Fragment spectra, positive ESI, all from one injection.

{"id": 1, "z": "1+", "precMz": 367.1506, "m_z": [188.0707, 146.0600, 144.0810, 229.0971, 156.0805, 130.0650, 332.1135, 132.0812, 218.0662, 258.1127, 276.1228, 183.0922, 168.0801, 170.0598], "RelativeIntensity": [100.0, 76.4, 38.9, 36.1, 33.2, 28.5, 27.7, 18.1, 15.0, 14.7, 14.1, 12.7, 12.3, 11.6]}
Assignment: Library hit: 1-beta-D-Glucopyranosyl-L-tryptophan; C17H22N2O7; [M+H]+; NC(Cc1cn(C2OC(CO)C(O)C(O)C2O)c2ccccc12)C(=O)O. Stereochemistry is not determined. Observed at 0.8 min.
Peak assignments: m/z 130.0650 C9H8N+ indolylmethyl (quinolinium); m/z 132.0812 C9H10N+; m/z 144.0810 C10H10N+; m/z 146.0600 C9H8NO+; m/z 156.0805 C11H10N+; m/z 168.0801 C12H10N+; m/z 170.0598 C11H8NO+; m/z 183.0922 C12H11N2+; m/z 188.0707 C11H10NO2+; m/z 218.0662 C8H12NO6+; m/z 229.0971 C13H13N2O2+; m/z 258.1127 C15H16NO3+; m/z 276.1228 C15H18NO4+; m/z 332.1135 C17H18NO6+

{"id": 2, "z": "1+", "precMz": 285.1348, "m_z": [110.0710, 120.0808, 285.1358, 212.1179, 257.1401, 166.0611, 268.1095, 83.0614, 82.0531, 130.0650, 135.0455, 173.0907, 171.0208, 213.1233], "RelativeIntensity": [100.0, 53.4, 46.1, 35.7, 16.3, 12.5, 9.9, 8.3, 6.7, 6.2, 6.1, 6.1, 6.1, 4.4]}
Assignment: Composition C15H17N4O2+; not identified further. Confidence 1.00. Observed at 0.9 min.
Peak assignments: m/z 110.0710 C5H8N3+; m/z 120.0808 C8H10N+; m/z 130.0650 C9H8N+; m/z 166.0611 C7H8N3O2+; m/z 212.1179 C13H14N3+; m/z 257.1401 C14H17N4O+; m/z 285.1358 C15H17N4O2+ (precursor)
Candidates, with the chance of each: CYCLO(-HIS-PHE), O=C1NC(Cc2cnc[nH]2)C(=O)NC1Cc1ccccc1 as [M+H]+ (49%); Phe-his, NC(Cc1ccccc1)C(=O)NC(Cc1cnc[nH]1)C(=O)O as [M+H-H2O]+ (14%); something else (37%)

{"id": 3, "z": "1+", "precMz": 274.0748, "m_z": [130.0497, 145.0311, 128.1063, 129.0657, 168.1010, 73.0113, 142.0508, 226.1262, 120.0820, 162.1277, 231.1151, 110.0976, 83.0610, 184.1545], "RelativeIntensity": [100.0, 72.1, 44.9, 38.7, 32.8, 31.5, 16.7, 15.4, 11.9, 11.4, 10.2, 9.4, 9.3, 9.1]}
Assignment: Composition C11H16NO5S+; not identified further. This ion alone may not settle the call. Confidence 0.93. Observed at 0.8 min.
Peak assignments: m/z 73.0113 C3H5S+; m/z 128.1063 C7H14NO+; m/z 130.0497 C5H8NO3+; m/z 142.0508 C6H8NO3+; m/z 145.0311 C6H9O2S+; m/z 168.1010 C9H14NO2+

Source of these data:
Source given for the study: food metagenome
Acquired on: maXis
Material: food
Extract: ethanol-water
Method: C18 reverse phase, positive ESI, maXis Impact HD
Title: GFOP - Food - Plate1-26;28
MassIVE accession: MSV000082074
